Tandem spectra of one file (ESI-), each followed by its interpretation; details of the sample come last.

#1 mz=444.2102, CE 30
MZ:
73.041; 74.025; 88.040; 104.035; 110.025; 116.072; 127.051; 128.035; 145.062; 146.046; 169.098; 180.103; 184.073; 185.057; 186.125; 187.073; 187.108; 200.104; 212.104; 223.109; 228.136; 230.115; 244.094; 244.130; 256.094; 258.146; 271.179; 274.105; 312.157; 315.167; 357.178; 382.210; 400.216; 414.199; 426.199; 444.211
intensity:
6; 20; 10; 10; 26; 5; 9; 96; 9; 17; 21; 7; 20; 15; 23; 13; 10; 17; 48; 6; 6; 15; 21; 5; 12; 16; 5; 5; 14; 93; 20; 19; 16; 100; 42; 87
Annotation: The ion is C18H30N5O8-. Estimated probability 0.95. Retention time: 179 s.
Peak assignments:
- 73.041: C2H5N2O-
- 74.025: C2H4NO2-
- 88.040: C3H6NO2-
- 104.035: C3H6NO3-
- 110.025: C5H4NO2-
- 116.072: C5H10NO2-
- 127.051: C5H7N2O2-
- 128.035: C5H6NO3-
- 145.062: C5H9N2O3-
- 146.046: C5H8NO4-
- 169.098: C8H13N2O2-
- 180.103: C10H14NO2-
- 184.073: C7H10N3O3-
- 185.057: C7H9N2O4-
- 186.125: C8H16N3O2-
- 187.073: C7H11N2O4-
- 187.108: C8H15N2O3-
- 200.104: C8H14N3O3-
- 212.104: C9H14N3O3-
- 223.109: C11H15N2O3-
- 228.136: C10H18N3O3-
- 230.115: C9H16N3O4-
- 244.094: C9H14N3O5-
- 244.130: C10H18N3O4-
- 256.094: C10H14N3O5-
- 258.146: C11H20N3O4-
- 274.105: C10H16N3O6-
- 312.157: C14H22N3O5-
- 315.167: C13H23N4O5-
- 357.178: C15H25N4O6- (C3H5NO2 lost)
- 382.210: C17H28N5O5- (CH2O3 lost)
- 414.199: C17H28N5O7- (CH2O lost)
- 426.199: C18H28N5O7- (H2O lost)
- 444.211: C18H30N5O8- precursor

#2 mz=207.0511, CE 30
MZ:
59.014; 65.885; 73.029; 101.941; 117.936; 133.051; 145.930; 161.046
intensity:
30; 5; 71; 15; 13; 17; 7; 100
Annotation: The ion is C7H11O7-. Estimated probability 1.00. Retention time: 180 s.
Peak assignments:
- 59.014: C2H3O2-
- 73.029: C3H5O2-
- 133.051: C5H9O4- (C2H2O3 lost)
- 161.046: C6H9O5- (CH2O2 lost)

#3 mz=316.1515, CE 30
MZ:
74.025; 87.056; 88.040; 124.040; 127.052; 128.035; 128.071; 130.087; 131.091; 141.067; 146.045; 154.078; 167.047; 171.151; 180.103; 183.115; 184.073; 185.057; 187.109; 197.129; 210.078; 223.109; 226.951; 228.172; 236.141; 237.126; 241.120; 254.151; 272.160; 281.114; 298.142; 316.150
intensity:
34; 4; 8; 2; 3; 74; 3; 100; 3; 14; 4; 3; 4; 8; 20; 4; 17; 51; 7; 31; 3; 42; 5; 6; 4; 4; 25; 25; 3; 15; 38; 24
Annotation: Likely formula C13H23N3O6 ([M-H]-, ion C13H22N3O6-). Estimated probability 1.00. Retention time: 180 s.
Peak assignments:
- 74.025: C2H4NO2-
- 88.040: C3H6NO2-
- 128.035: C5H6NO3-
- 130.087: C6H12NO2-
- 141.067: C6H9N2O2-
- 167.047: C7H7N2O3-
- 171.151: C9H19N2O-
- 180.103: C10H14NO2-
- 184.073: C7H10N3O3-
- 185.057: C7H9N2O4-
- 187.109: C8H15N2O3-
- 197.129: C10H17N2O2-
- 223.109: C11H15N2O3- (C2H7NO3 lost)
- 228.172: C11H22N3O2- (C2O4 lost)
- 241.120: C11H17N2O4- (C2H5NO2 lost)
- 254.151: C12H20N3O3- (CH2O3 lost)
- 281.114: C13H17N2O5- (H2O + NH3 lost)
- 298.142: C13H20N3O5- (H2O lost)
- 316.150: C13H22N3O6- precursor
Structure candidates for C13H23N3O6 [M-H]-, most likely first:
- Gly-Glu-Leu, CC(C)CC(NC(=O)C(CCC(=O)O)NC(=O)CN)C(=O)O, p=7%
- Gly-Glu-Ile, CCC(C)C(NC(=O)C(CCC(=O)O)NC(=O)CN)C(=O)O, p=7%
- none of these, p=86%

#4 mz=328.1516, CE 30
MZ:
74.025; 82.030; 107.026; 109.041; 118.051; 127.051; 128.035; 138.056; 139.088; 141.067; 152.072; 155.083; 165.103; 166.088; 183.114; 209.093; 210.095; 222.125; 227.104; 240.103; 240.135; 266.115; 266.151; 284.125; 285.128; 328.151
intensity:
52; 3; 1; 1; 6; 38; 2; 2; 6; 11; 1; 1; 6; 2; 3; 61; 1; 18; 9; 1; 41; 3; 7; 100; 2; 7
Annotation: Likely formula C14H23N3O6 ([M-H]-, ion C14H22N3O6-). Estimated probability 0.99. Retention time: 180 s.
Peak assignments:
- 74.025: C2H4NO2-
- 118.051: C4H8NO3-
- 127.051: C5H7N2O2-
- 139.088: C7H11N2O-
- 141.067: C6H9N2O2-
- 165.103: C9H13N2O-
- 209.093: C10H13N2O3-
- 222.125: C11H16N3O2-
- 227.104: C10H15N2O4-
- 240.135: C11H18N3O3- (C3H4O3 lost)
- 266.151: C13H20N3O3- (CH2O3 lost)
- 284.125: C12H18N3O5- (C2H4O lost)
- 328.151: C14H22N3O6- precursor
Structure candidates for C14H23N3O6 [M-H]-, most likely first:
- CC(C)C(NC(=O)C1CCC(=O)N1)C(=O)NC(C(=O)O)C(C)O (in silico), p=16%
- none of these, p=84%

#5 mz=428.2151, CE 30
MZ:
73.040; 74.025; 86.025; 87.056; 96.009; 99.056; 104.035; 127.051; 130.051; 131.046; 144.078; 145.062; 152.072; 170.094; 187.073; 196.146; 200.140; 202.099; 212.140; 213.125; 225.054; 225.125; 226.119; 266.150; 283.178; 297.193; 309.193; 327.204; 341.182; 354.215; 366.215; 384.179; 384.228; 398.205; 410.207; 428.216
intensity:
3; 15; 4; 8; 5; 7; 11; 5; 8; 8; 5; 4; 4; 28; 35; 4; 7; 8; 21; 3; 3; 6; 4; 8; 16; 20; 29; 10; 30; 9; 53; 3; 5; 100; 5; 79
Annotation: Likely formula C18H31N5O7 ([M-H]-, ion C18H30N5O7-). Estimated probability 0.97. Retention time: 180 s.
Peak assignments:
- 74.025: C2H4NO2-
- 86.025: C3H4NO2-
- 87.056: C3H7N2O-
- 96.009: C4H2NO2-
- 99.056: C4H7N2O-
- 104.035: C3H6NO3-
- 127.051: C5H7N2O2-
- 130.051: C5H8NO3-
- 131.046: C4H7N2O3-
- 144.078: C5H10N3O2-
- 170.094: C7H12N3O2-
- 187.073: C7H11N2O4-
- 200.140: C9H18N3O2-
- 202.099: C11H12N3O-
- 212.140: C10H18N3O2-
- 225.125: C11H17N2O3-
- 266.150: C13H20N3O3-
- 283.178: C13H23N4O3-
- 297.193: C14H25N4O3-
- 327.204: C15H27N4O4-
- 341.182: C15H25N4O5- (C3H5NO2 lost)
- 354.215: C16H28N5O4- (C2H2O3 lost)
- 366.215: C17H28N5O4- (CH2O3 lost)
- 398.205: C17H28N5O6- (CH2O lost)
- 428.216: C18H30N5O7- precursor

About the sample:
Sample origin: Lacticaseibacillus casei
Mass spectrometer: Thermo Orbitrap Exploris 120
Treatment: hydrogen peroxide oxidative stress
Genotype: wild type
Medium: MRS
Time: 2 hours
Method: negative ion mode, reversed phase
Material: bacterial cells
Dose: 1.5 mM
Data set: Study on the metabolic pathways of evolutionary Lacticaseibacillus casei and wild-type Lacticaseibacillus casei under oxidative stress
